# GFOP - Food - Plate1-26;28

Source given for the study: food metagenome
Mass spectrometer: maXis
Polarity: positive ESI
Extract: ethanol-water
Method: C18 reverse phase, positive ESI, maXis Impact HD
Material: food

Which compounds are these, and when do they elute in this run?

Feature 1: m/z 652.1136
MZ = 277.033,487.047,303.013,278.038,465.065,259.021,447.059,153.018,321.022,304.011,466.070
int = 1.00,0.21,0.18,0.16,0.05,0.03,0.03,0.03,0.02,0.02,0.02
annotation = C13H9O7+,-,-,-,C20H17O13+,-,C13H19O17+,C7H5O4+,C14H9O9+,-,-
Result: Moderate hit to Corilagin, O=C(OC1OC2COC(=O)c3cc(O)c(O)c(O)c3-c3c(cc(O)c(O)c3O)C(=O)OC(C2O)C1O)c1cc(O)c(O)c(O)c1; C27H22O18 as [M+NH4]+. The formula is firmer than the structure. Belongs to Tannins. Retention time: 2.6 min.

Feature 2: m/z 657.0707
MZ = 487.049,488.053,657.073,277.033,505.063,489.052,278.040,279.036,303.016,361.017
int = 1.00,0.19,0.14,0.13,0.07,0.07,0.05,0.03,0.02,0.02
annotation = -,-,C27H22NaO18+ precursor,C13H9O7+,-,-,-,-,-,-
Result: Likely formula C27H22O18 ([M+Na]+, ion C27H22NaO18+). Class: Tannins. Retention time: 2.6 min.
Structure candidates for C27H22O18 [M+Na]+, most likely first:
- Corilagin, O=C(OC1OC2COC(=O)c3cc(O)c(O)c(O)c3-c3c(cc(O)c(O)c3O)C(=O)OC(C2O)C1O)c1cc(O)c(O)c(O)c1: 0.11
- O=C(OC(C(=O)CO)C1OC(=O)c2cc(O)c(O)c(O)c2-c2c(cc(O)c(O)c2O)C(=O)OCC1O)c1cc(O)c(O)c(O)c1: 0.08
- sanguiin h4, O=C(OC1OC(CO)C(O)C2OC(=O)c3cc(O)c(O)c(O)c3-c3c(cc(O)c(O)c3O)C(=O)OC12)c1cc(O)c(O)c(O)c1: 0.06
- Strictinin, O=C(OC1OC2COC(=O)c3cc(O)c(O)c(O)c3-c3c(cc(O)c(O)c3O)C(=O)OC2C(O)C1O)c1cc(O)c(O)c(O)c1: 0.04
- Phyllanemblinin B, O=C(OC1OC(CO)C2OC(=O)c3cc(O)c(O)c(O)c3-c3c(cc(O)c(O)c3O)C(=O)OC1C2O)c1cc(O)c(O)c(O)c1: 0.04
- not listed: 0.67

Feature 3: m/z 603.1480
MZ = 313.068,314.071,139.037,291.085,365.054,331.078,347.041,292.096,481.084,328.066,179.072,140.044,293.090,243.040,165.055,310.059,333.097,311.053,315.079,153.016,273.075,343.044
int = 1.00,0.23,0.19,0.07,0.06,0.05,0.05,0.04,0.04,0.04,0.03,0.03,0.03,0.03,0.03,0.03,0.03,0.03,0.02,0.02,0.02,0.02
annotation = -,-,-,C15H15O6+,-,C15H16NaO7+,-,-,-,-,-,-,-,-,-,-,-,-,-,-,-,-
Result: Composition C30H28NaO12+; not identified further. Class: Flavonoids. Retention time: 3.1 min.

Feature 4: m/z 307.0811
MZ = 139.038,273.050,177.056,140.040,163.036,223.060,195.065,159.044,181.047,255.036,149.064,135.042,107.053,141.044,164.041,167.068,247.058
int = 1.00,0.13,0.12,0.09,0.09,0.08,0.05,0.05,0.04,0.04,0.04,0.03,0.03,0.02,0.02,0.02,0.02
annotation = C7H7O3+,-,-,-,-,C11H11O5+ (loss of C4H4O2),C10H11O4+,C10H7O2+,-,-,-,-,-,-,-,-,-
Result: Level 2: Epigallocatechin | C15H14O7 | [M+H]+ | Oc1cc(O)c2c(c1)OC(c1cc(O)c(O)c(O)c1)C(O)C2. Belongs to Phenylpropanoids and polyketides > Flavonoids. Retention time: 0.7 min.

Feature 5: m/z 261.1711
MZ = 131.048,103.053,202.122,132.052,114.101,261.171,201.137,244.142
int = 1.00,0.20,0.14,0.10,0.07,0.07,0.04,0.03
annotation = C9H7O+,C8H7+,C13H16NO+ (loss of CH5N3),-,C5H12N3+,C14H21N4O+ precursor,C13H17N2+ (loss of CH4N2O),-
Result: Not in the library, but it fragments like Coumaroyl agmatine (NC(N)=NCCCCNC(=O)C=Cc1ccc(O)cc1) offset by -15.9949 = -O. 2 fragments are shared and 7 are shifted. That gives C14H20N4O ([M+H]+). Reads as one oxygen fewer (a deoxy form). Retention time: 3.0 min.

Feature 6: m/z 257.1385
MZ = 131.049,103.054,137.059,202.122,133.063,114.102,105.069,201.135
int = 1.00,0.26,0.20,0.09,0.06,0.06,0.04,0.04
annotation = C9H7O+,C8H7+,C8H9O2+,-,-,-,C8H9+,-
Result: Likely formula C13H20O5 ([M+H]+, ion C13H21O5+). Retention time: 3.1 min.
Structure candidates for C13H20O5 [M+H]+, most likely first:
- 2-[4-(3-Hydroxypropyl)-2-methoxyphenoxy]-1,3-propanediol, COc1cc(CCCO)ccc1OC(CO)CO: 0.38
- COc1cc(CCC(O)CC(O)CO)ccc1O (in silico): 0.07
- 6-(3-hydroxy-4-methoxyphenyl)hexane-1,2,4-triol, COc1ccc(CCC(O)CC(O)CO)cc1O: 0.03
- not listed: 0.52

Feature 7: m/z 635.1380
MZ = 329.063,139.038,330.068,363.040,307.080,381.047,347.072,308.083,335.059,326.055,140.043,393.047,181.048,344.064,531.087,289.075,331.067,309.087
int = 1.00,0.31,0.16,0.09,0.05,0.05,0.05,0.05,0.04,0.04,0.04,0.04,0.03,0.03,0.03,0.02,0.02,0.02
annotation = -,C7H7O3+,-,-,C15H15O7+,-,C15H16NaO8+,-,-,-,-,-,-,-,-,-,-,-
Result: Composition C30H28NaO14+; not identified further. Class: Flavonoids. Retention time: 1.5 min.

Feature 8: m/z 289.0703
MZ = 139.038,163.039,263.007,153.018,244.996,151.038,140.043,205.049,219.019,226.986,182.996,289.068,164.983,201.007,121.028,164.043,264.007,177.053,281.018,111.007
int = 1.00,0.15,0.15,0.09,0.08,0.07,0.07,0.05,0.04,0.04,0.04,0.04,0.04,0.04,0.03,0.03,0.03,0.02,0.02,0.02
annotation = C7H7O3+,C9H7O3+,-,C7H5O4+,-,C8H7O3+,-,C11H9O4+ (loss of C4H4O2),-,-,-,C15H13O6+ precursor,-,-,-,-,-,-,-,-
Result: Composition C15H13O6+; not identified further. Class: Flavonoids. Retention time: 3.2 min.
Structure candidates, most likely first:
- Epigallocatechin, Oc1cc(O)c2c(c1)OC(c1cc(O)c(O)c(O)c1)C(O)C2 as [M+H-H2O]+: 0.30
- O=C1C=CC(C2Oc3cc(O)cc(O)c3CC2O)=CC1=O as [M+H]+: 0.05
- not listed: 0.65

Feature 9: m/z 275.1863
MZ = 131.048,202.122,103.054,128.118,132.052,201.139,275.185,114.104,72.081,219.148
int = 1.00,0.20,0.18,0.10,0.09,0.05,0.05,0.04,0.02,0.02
annotation = C9H7O+,C13H16NO+ (loss of C2H7N3),C8H7+,C6H14N3+,-,-,C15H23N4O+ precursor,-,-,-
Result: Likely formula C15H22N4O ([M+H]+, ion C15H23N4O+). Retention time: 3.3 min.
Structure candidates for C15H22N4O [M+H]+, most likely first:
- CNC(=N)NCCCCNC(=O)C=Cc1ccccc1 (in silico): 0.18
- not listed: 0.82

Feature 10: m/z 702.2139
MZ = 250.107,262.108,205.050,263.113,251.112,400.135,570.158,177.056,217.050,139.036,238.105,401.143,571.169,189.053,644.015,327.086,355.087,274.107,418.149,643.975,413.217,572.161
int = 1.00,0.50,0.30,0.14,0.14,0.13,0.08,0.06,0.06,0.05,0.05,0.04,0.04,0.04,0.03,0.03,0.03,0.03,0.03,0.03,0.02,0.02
annotation = -,-,-,-,-,-,-,C7H10FO4+,-,C5H6F3O+,C12H16NO4+,-,-,-,-,-,-,-,-,-,-,-
Result: Level 4: C30H34F3N3O13 | [M+H]+. Retention time: 3.1 min.

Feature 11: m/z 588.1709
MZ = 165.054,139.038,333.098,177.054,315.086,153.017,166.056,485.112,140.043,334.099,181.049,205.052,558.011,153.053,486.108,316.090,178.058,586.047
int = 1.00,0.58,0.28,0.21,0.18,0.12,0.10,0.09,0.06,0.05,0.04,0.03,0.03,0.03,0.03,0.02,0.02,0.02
annotation = C9H9O3+,C7H7O3+,C20H15NO4+•,C10H9O3+,C17H15O6+,C7H5O4+,-,-,-,-,C9H9O4+,-,-,-,-,-,-,-
Result: Composition C28H30NO13+; not identified further. Retention time: 3.0 min.
